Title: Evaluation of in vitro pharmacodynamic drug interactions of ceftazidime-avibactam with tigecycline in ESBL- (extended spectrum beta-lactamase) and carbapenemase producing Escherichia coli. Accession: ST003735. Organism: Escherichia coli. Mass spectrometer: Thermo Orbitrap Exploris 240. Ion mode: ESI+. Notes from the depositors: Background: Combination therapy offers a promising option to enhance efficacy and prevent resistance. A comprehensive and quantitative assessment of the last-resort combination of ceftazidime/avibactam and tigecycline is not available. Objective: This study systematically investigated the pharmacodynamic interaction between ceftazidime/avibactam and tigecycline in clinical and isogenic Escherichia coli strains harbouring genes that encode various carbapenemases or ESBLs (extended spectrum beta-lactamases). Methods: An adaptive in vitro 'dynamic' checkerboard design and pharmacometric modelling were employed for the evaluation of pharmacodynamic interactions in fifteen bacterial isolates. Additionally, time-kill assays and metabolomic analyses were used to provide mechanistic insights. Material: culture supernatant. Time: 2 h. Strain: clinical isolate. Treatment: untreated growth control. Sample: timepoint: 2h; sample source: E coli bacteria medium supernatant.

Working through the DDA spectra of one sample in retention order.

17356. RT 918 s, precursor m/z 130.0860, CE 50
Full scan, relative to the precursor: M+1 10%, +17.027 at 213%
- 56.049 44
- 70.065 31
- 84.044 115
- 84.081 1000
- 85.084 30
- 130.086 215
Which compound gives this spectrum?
Ion formula C6H12NO2+; adduct and structure open.
Fragment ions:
130.086 precursor
84.081 C5H10N+ (loss of CH2O2)
84.044 C4H6NO+ (loss of C2H6O)
56.049 C3H6N+ (loss of C3H6O2)

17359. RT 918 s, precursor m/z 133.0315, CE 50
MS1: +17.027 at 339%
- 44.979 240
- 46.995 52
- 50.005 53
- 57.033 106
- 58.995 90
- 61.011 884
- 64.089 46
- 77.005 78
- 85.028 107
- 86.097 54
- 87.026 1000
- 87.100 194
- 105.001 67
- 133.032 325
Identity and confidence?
Ion formula C5H9O2S+; adduct and structure open.
Fragment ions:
133.032 precursor
105.001 C3H5O2S+ (loss of C2H4)
87.026 C4H7S+ (loss of CH2O2)
85.028 C4H5O2+ (loss of CH4S)
77.005 C2H5OS+ (loss of C3H4O)
61.011 C2H5S+ (loss of C3H4O2)
58.995 C2H3S+ (loss of C3H6O2)
57.033 C3H5O+ (loss of C2H4OS)
46.995 CH3S+ (loss of C4H6O2)
44.979 CHS+ (loss of C4H8O2)

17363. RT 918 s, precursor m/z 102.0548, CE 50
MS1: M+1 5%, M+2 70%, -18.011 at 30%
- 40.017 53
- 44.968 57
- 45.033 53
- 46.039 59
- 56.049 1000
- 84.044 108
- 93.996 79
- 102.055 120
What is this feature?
Ion formula C4H8NO2+; adduct and structure open. Possibly formed in the source.
Fragment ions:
102.055 precursor
84.044 C4H6NO+ (loss of H2O)
56.049 C3H6N+ (loss of CH2O2)
45.033 C2H5O+ (loss of C2H3NO)
40.017 C2H2N+ (loss of C2H6O2)
